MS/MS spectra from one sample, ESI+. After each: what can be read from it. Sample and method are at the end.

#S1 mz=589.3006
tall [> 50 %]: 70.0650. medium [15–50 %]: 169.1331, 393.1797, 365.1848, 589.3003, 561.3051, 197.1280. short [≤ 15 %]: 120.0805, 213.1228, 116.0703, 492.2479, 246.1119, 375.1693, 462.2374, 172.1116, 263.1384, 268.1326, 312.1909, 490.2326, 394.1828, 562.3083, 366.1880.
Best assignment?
C33H41N4O6+; most likely C33H40N4O6 as [M+H]+. No structure assigned. Class: Peptidomimetics. Confidence 1.00. Retention time: 370 s.
Chance of each structure for C33H40N4O6 [M+H]+: 0.21 CC(C)C1NC(=O)C2CCCN2C(=O)C(Cc2ccccc2)NC(=O)C(Cc2ccccc2)OC(=O)C2CCCN2C1=O (in silico) | 0.79 other
Peak assignments: 589.3003 C33H41N4O6+ precursor | 561.3051 C32H41N4O5+ | 492.2479 C28H34N3O5+ | 490.2326 C28H32N3O5+ | 462.2374 C27H32N3O4+ | 393.1797 C23H25N2O4+ | 375.1693 C23H23N2O3+ | 365.1848 C22H25N2O3+ | 312.1909 C15H26N3O4+ | 268.1326 C17H18NO2+ | 263.1384 C14H19N2O3+ | 246.1119 C14H16NO3+ | 213.1228 C10H17N2O3+ | 197.1280 C10H17N2O2+ | 172.1116 C12H14N+ | 169.1331 C9H17N2O+ | 120.0805 C8H10N+ | 116.0703 C5H10NO2+ | 70.0650 C4H8N+

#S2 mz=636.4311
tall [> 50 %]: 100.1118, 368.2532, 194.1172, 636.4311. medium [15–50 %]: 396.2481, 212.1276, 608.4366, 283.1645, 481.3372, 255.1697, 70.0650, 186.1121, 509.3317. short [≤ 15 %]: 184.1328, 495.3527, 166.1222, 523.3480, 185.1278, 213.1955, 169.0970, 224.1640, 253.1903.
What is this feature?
C33H58N5O7+; most likely C33H57N5O7 as [M+H]+. No structure assigned. Confidence 1.00. Retention time: 371 s.
Peak assignments: 636.4311 C33H58N5O7+ precursor | 608.4366 C32H58N5O6+ | 523.3480 C27H47N4O6+ | 509.3317 C26H45N4O6+ | 495.3527 C26H47N4O5+ | 481.3372 C25H45N4O5+ | 396.2481 C20H34N3O5+ | 368.2532 C19H34N3O4+ | 283.1645 C14H23N2O4+ | 255.1697 C13H23N2O3+ | 253.1903 C14H25N2O2+ | 224.1640 C13H22NO2+ | 213.1955 C12H25N2O+ | 212.1276 C11H18NO3+ | 194.1172 C11H16NO2+ | 186.1121 C9H16NO3+ | 185.1278 C9H17N2O2+ | 184.1328 C10H18NO2+ | 169.0970 C8H13N2O2+ | 166.1222 C10H16NO+ | 100.1118 C6H14N+ | 70.0650 C4H8N+

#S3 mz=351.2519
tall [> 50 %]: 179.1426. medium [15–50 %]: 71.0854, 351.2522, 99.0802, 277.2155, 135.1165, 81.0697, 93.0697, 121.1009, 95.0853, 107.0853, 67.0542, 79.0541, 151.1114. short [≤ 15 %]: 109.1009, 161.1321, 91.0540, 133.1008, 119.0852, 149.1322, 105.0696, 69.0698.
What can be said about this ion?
Composition C21H35O4+; not identified further. Confidence 1.00. Retention time: 371 s.
Peak assignments: 351.2522 C21H35O4+ precursor | 277.2155 C18H29O2+ | 179.1426 C12H19O+ | 161.1321 C12H17+ | 151.1114 C10H15O+ | 149.1322 C11H17+ | 135.1165 C10H15+ | 133.1008 C10H13+ | 121.1009 C9H13+ | 119.0852 C9H11+ | 109.1009 C8H13+ | 107.0853 C8H11+ | 105.0696 C8H9+ | 99.0802 C6H11O+ | 95.0853 C7H11+ | 93.0697 C7H9+ | 91.0540 C7H7+ | 81.0697 C6H9+ | 79.0541 C6H7+ | 71.0854 C5H11+ | 69.0698 C5H9+ | 67.0542 C5H7+

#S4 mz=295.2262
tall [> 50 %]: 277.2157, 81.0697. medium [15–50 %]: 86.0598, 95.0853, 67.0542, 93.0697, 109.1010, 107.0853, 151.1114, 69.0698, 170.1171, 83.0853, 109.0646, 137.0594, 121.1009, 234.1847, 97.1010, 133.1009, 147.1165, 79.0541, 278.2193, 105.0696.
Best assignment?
Composition C18H31O3+; not identified further. Confidence 1.00. Retention time: 372 s.
Peak assignments: 277.2157 C18H29O2+ | 151.1114 C10H15O+ | 147.1165 C11H15+ | 137.0594 C8H9O2+ | 133.1009 C10H13+ | 121.1009 C9H13+ | 109.1010 C8H13+ | 109.0646 C7H9O+ | 107.0853 C8H11+ | 105.0696 C8H9+ | 97.1010 C7H13+ | 95.0853 C7H11+ | 93.0697 C7H9+ | 83.0853 C6H11+ | 81.0697 C6H9+ | 79.0541 C6H7+ | 69.0698 C5H9+ | 67.0542 C5H7+

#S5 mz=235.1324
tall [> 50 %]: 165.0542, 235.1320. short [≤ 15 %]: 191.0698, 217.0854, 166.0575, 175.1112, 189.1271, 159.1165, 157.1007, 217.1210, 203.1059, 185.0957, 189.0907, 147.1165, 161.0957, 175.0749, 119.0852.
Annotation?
Composition C14H19O3+; not identified further. Confidence 0.99. Retention time: 372 s.
Peak assignments: 235.1320 C14H19O3+ precursor | 191.0698 C11H11O3+ | 165.0542 C9H9O3+

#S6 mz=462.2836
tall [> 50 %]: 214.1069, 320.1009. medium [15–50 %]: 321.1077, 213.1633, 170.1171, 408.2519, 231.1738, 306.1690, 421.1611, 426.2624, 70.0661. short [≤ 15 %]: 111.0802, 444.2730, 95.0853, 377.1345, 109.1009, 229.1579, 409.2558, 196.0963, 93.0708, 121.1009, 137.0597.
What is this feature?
C26H40NO6+; most likely C26H39NO6 as [M+H]+. No structure assigned. Confidence 0.95. Retention time: 372 s.
Peak assignments: 444.2730 C26H38NO5+ | 426.2624 C26H36NO4+ | 408.2519 C26H34NO3+ | 306.1690 C17H24NO4+ | 231.1738 C16H23O+ | 229.1579 C16H21O+ | 214.1069 C10H16NO4+ | 213.1633 C16H21+ | 196.0963 C10H14NO3+ | 170.1171 C9H16NO2+ | 137.0597 C8H9O2+ | 121.1009 C9H13+ | 111.0802 C7H11O+ | 109.1009 C8H13+ | 95.0853 C7H11+

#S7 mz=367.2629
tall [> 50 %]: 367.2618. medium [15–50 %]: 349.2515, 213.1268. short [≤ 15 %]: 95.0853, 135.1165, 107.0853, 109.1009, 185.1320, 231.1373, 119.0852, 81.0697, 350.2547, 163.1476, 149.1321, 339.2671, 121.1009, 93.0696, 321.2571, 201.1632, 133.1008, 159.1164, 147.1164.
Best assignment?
Composition C25H35O2+; not identified further. Confidence 1.00. Retention time: 373 s.
Peak assignments: 367.2618 C25H35O2+ precursor | 349.2515 C25H33O+ | 339.2671 C24H35O+ | 321.2571 C24H33+ | 231.1373 C15H19O2+ | 213.1268 C15H17O+ | 201.1632 C15H21+ | 185.1320 C14H17+ | 163.1476 C12H19+ | 159.1164 C12H15+ | 149.1321 C11H17+ | 147.1164 C11H15+ | 135.1165 C10H15+ | 133.1008 C10H13+ | 121.1009 C9H13+ | 119.0852 C9H11+ | 109.1009 C8H13+ | 107.0853 C8H11+ | 95.0853 C7H11+ | 93.0696 C7H9+ | 81.0697 C6H9+

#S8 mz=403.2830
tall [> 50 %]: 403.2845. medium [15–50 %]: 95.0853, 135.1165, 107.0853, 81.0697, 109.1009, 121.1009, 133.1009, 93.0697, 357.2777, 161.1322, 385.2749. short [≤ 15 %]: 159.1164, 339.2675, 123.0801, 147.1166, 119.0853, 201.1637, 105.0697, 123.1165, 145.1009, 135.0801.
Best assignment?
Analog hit: Asiatic Acid | CC1CCC2(C(=O)O)CCC3(C)C(=CCC4C5(C)CC(O)C(O)C(C)(CO)C5CCC43C)C2C1C | [M+H-H2O]+ | delta -68.0626 | -C5H8. Ion formula C25H39O4+. The scaffold is a hypothesis. Retention time: 374 s.
Peak assignments: 403.2845 C25H39O4+ precursor | 357.2777 C24H37O2+ | 339.2675 C24H35O+ | 201.1637 C15H21+ | 161.1322 C12H17+ | 159.1164 C12H15+ | 147.1166 C11H15+ | 145.1009 C11H13+ | 135.1165 C10H15+ | 133.1009 C10H13+ | 123.1165 C9H15+ | 123.0801 C8H11O+ | 121.1009 C9H13+ | 119.0853 C9H11+ | 109.1009 C8H13+ | 107.0853 C8H11+ | 105.0697 C8H9+ | 95.0853 C7H11+ | 93.0697 C7H9+ | 81.0697 C6H9+

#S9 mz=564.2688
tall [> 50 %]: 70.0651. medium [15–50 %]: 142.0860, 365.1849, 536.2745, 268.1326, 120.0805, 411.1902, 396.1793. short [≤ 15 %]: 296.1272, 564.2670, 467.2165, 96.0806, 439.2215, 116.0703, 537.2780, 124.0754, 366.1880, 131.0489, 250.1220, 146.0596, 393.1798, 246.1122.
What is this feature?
C31H38N3O7+; most likely C31H37N3O7 as [M+H]+. No structure assigned. Class: Peptidomimetics. Confidence 0.99. Retention time: 374 s.
Chance of each structure for C31H37N3O7 [M+H]+: 0.18 CC1NC(=O)C(C(C)C)OC(=O)C(Cc2ccccc2)NC(=O)C(Cc2ccccc2)OC(=O)C2CCCN2C1=O (in silico) | 0.82 other
Peak assignments: 564.2670 C31H38N3O7+ precursor | 536.2745 C30H38N3O6+ | 467.2165 C26H31N2O6+ | 439.2215 C25H31N2O5+ | 411.1902 C23H27N2O5+ | 396.1793 C23H26NO5+ | 365.1849 C22H25N2O3+ | 296.1272 C18H18NO3+ | 268.1326 C17H18NO2+ | 142.0860 C7H12NO2+ | 124.0754 C7H10NO+ | 120.0805 C8H10N+ | 116.0703 C5H10NO2+ | 96.0806 C6H10N+ | 70.0651 C4H8N+

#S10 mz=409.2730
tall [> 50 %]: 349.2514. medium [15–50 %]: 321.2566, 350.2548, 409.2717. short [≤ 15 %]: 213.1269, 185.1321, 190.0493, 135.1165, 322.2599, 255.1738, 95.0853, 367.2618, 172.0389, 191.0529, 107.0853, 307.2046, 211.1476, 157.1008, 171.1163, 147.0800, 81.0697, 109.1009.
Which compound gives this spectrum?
Composition C27H37O3+; not identified further. Confidence 0.96. Retention time: 375 s.
Peak assignments: 409.2717 C27H37O3+ precursor | 349.2514 C25H33O+ | 321.2566 C24H33+ | 213.1269 C15H17O+ | 185.1321 C14H17+ | 135.1165 C10H15+

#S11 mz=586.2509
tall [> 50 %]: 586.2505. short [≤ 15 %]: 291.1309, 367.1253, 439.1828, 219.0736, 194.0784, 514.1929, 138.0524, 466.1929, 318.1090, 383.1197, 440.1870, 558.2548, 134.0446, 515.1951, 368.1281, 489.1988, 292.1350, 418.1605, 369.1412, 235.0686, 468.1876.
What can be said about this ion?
C31H37N3NaO7+; most likely C31H37N3O7 as [M+Na]+. No structure assigned. Class: Peptidomimetics. Confidence 0.98. Retention time: 375 s.
Chance of each structure for C31H37N3O7 [M+Na]+: 0.14 CC1NC(=O)C(C(C)C)OC(=O)C(Cc2ccccc2)NC(=O)C(Cc2ccccc2)OC(=O)C2CCCN2C1=O (in silico) | 0.86 other
Peak assignments: 586.2505 C31H37N3NaO7+ precursor | 558.2548 C30H37N3NaO6+ | 514.1929 C27H29N3NaO6+ | 489.1988 C26H30N2NaO6+ | 468.1876 C26H27N3NaO4+ | 466.1929 C23H29N3NaO6+ | 439.1828 C22H28N2NaO6+ | 383.1197 C18H20N2NaO6+ | 369.1412 C18H22N2NaO5+ | 367.1253 C18H20N2NaO5+ | 318.1090 C18H17NNaO3+ | 291.1309 C13H20N2NaO4+ | 235.0686 C9H12N2NaO4+ | 219.0736 C9H12N2NaO3+ | 194.0784 C8H13NNaO3+ | 138.0524 C5H9NNaO2+ | 134.0446 C4H8NO4+

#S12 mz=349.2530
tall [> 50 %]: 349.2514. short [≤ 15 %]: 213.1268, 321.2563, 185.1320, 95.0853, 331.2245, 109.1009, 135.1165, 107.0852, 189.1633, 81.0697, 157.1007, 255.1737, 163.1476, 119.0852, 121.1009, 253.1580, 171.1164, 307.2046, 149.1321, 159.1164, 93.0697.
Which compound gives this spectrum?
Composition C25H33O+; not identified further. Confidence 0.93. Retention time: 376 s.
Peak assignments: 349.2514 C25H33O+ precursor | 321.2563 C24H33+ | 307.2046 C22H27O+ | 255.1737 C18H23O+ | 253.1580 C18H21O+ | 213.1268 C15H17O+ | 189.1633 C14H21+ | 185.1320 C14H17+ | 171.1164 C13H15+ | 163.1476 C12H19+ | 159.1164 C12H15+ | 157.1007 C12H13+ | 149.1321 C11H17+ | 135.1165 C10H15+ | 121.1009 C9H13+ | 119.0852 C9H11+ | 109.1009 C8H13+ | 107.0852 C8H11+ | 95.0853 C7H11+ | 93.0697 C7H9+ | 81.0697 C6H9+

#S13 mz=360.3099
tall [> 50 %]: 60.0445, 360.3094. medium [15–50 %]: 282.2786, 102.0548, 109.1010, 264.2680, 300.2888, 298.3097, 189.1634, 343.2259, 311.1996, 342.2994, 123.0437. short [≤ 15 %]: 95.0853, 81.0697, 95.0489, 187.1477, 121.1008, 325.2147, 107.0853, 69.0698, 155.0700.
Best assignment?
Composition C20H42NO4+; not identified further. Confidence 1.00. Retention time: 376 s.
Peak assignments: 360.3094 C20H42NO4+ precursor | 342.2994 C20H40NO3+ | 300.2888 C18H38NO2+ | 298.3097 C19H40NO+ | 282.2786 C18H36NO+ | 264.2680 C18H34N+ | 189.1634 C14H21+ | 187.1477 C14H19+ | 155.0700 C8H11O3+ | 123.0437 C7H7O2+ | 121.1008 C9H13+ | 109.1010 C8H13+ | 107.0853 C8H11+ | 102.0548 C4H8NO2+ | 95.0853 C7H11+ | 95.0489 C6H7O+ | 81.0697 C6H9+ | 69.0698 C5H9+ | 60.0445 C2H6NO+

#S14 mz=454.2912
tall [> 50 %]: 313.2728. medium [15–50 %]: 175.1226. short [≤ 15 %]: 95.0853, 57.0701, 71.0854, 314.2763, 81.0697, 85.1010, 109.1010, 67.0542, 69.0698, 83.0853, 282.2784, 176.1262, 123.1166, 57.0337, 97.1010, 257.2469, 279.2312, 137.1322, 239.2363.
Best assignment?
LPE 16:0, C21H44NO7P, [M+H]+; lysophosphatidylethanolamine by its class-specific fragments. Retention time: 377 s.
Peak assignments: 313.2728 C19H37O3+ | 282.2784 C18H36NO+ | 123.1166 C9H15+ | 109.1010 C8H13+ | 95.0853 C7H11+ | 85.1010 C6H13+ | 83.0853 C6H11+ | 81.0697 C6H9+ | 71.0854 C5H11+ | 69.0698 C5H9+ | 67.0542 C5H7+ | 57.0701 C4H9+

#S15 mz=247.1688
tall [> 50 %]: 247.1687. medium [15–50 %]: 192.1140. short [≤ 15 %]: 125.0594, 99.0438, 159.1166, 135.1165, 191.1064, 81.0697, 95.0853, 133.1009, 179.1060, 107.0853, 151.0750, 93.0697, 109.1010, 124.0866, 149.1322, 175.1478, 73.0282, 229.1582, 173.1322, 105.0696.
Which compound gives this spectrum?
Composition C16H23O2+; not identified further. Confidence 0.99. Retention time: 377 s.
Peak assignments: 247.1687 C16H23O2+ precursor | 229.1582 C16H21O+ | 192.1140 C12H16O2+• | 191.1064 C12H15O2+ | 179.1060 C11H15O2+ | 175.1478 C13H19+ | 173.1322 C13H17+ | 159.1166 C12H15+ | 151.0750 C9H11O2+ | 149.1322 C11H17+ | 135.1165 C10H15+ | 133.1009 C10H13+ | 125.0594 C7H9O2+ | 109.1010 C8H13+ | 107.0853 C8H11+ | 105.0696 C8H9+ | 99.0438 C5H7O2+ | 95.0853 C7H11+ | 93.0697 C7H9+ | 81.0697 C6H9+ | 73.0282 C3H5O2+

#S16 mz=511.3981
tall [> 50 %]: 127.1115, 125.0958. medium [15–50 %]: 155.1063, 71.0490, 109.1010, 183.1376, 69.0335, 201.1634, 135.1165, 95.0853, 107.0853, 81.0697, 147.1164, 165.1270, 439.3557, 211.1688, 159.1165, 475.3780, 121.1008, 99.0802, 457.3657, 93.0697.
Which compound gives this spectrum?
C30H55O6+; most likely C30H54O6 as [M+H]+. No structure assigned. Confidence 0.93. Retention time: 377 s.
Peak assignments: 475.3780 C30H51O4+ | 457.3657 C30H49O3+ | 439.3557 C30H47O2+ | 211.1688 C13H23O2+ | 201.1634 C15H21+ | 183.1376 C11H19O2+ | 165.1270 C11H17O+ | 159.1165 C12H15+ | 155.1063 C9H15O2+ | 147.1164 C11H15+ | 135.1165 C10H15+ | 127.1115 C8H15O+ | 125.0958 C8H13O+ | 121.1008 C9H13+ | 109.1010 C8H13+ | 107.0853 C8H11+ | 99.0802 C6H11O+ | 95.0853 C7H11+ | 93.0697 C7H9+ | 81.0697 C6H9+ | 71.0490 C4H7O+ | 69.0335 C4H5O+

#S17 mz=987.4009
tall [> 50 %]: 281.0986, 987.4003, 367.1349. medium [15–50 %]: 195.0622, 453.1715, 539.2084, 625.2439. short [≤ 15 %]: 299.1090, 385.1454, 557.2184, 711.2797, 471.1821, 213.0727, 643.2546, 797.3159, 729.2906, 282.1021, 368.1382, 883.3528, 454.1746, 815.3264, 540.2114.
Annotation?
C44H68NaO23+; most likely C44H68O23 as [M+Na]+. No structure assigned. Class: Carboxylic acids and derivatives. Confidence 0.95. Retention time: 378 s.
Chance of each structure for C44H68O23 [M+Na]+: 0.22 CC(O)CC(=O)OC(C)CC(=O)OC(C)CC(=O)OC(C)CC(=O)OC(C)CC(=O)OC(C)CC(=O)OC(C)CC(=O)OC(C)CC(=O)OC(C)CC(=O)OC(C)CC(=O)OC(C)CC(=O)O (in silico) | 0.78 other
Peak assignments: 987.4003 C44H68NaO23+ precursor | 797.3159 C36H54NaO18+ | 729.2906 C32H50NaO17+ | 711.2797 C32H48NaO16+ | 643.2546 C28H44NaO15+ | 625.2439 C28H42NaO14+ | 557.2184 C24H38NaO13+ | 471.1821 C20H32NaO11+ | 453.1715 C20H30NaO10+ | 385.1454 C16H26NaO9+ | 367.1349 C16H24NaO8+ | 299.1090 C12H20NaO7+ | 281.0986 C12H18NaO6+ | 213.0727 C8H14NaO5+ | 195.0622 C8H12NaO4+

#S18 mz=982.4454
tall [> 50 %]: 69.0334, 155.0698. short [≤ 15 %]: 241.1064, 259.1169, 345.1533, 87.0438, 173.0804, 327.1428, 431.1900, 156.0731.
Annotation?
C44H72NO23+; most likely C44H68O23 as [M+NH4]+. No structure assigned. Confidence 0.92. Retention time: 378 s.
Chance of each structure for C44H68O23 [M+NH4]+: 0.19 CC(O)CC(=O)OC(C)CC(=O)OC(C)CC(=O)OC(C)CC(=O)OC(C)CC(=O)OC(C)CC(=O)OC(C)CC(=O)OC(C)CC(=O)OC(C)CC(=O)OC(C)CC(=O)OC(C)CC(=O)O (in silico) | 0.81 other
Peak assignments: 345.1533 C16H25O8+ | 259.1169 C12H19O6+ | 241.1064 C12H17O5+ | 173.0804 C8H13O4+ | 155.0698 C8H11O3+ | 87.0438 C4H7O2+ | 69.0334 C4H5O+

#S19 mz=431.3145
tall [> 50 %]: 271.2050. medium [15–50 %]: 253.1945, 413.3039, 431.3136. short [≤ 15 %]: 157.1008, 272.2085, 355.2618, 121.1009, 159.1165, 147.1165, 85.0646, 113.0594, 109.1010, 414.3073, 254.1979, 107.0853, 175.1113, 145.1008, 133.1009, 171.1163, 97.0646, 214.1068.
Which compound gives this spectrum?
Level 3: related to the [M+H]+ ion of diosgenin, CC1CCC2(OC1)OC1CC3C4CC=C5CC(O)CCC5(C)C4CCC3(C)C1C2C, with +O (+15.9949 Da). So [M+H]+ of C27H42O4. The scaffold is a hypothesis. Retention time: 378 s.
Peak assignments: 431.3136 C27H43O4+ precursor | 271.2050 C19H27O+ | 253.1945 C19H25+ | 175.1113 C12H15O+ | 171.1163 C13H15+ | 159.1165 C12H15+ | 157.1008 C12H13+ | 147.1165 C11H15+ | 145.1008 C11H13+ | 133.1009 C10H13+ | 121.1009 C9H13+ | 109.1010 C8H13+ | 107.0853 C8H11+ | 97.0646 C6H9O+

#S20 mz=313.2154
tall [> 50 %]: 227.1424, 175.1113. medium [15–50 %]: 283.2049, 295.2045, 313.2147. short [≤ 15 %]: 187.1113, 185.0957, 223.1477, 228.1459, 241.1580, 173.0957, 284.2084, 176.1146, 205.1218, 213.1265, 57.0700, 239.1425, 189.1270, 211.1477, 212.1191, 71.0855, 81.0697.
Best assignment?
Composition C21H29O2+; not identified further. Confidence 1.00. Retention time: 379 s.
Peak assignments: 313.2147 C21H29O2+ precursor | 295.2045 C21H27O+ | 283.2049 C20H27O+ | 241.1580 C17H21O+ | 239.1425 C17H19O+ | 227.1424 C16H19O+ | 223.1477 C17H19+ | 213.1265 C15H17O+ | 211.1477 C16H19+ | 205.1218 C13H17O2+ | 189.1270 C13H17O+ | 187.1113 C13H15O+ | 185.0957 C13H13O+ | 175.1113 C12H15O+ | 173.0957 C12H13O+ | 57.0700 C4H9+

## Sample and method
Instrument: Q Exactive
Method: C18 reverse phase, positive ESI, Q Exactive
Run type: pooled QC
Title: Chemical and Genetic Fungal Diversity
Keywords: LCMS, ALTERNARIA
MassIVE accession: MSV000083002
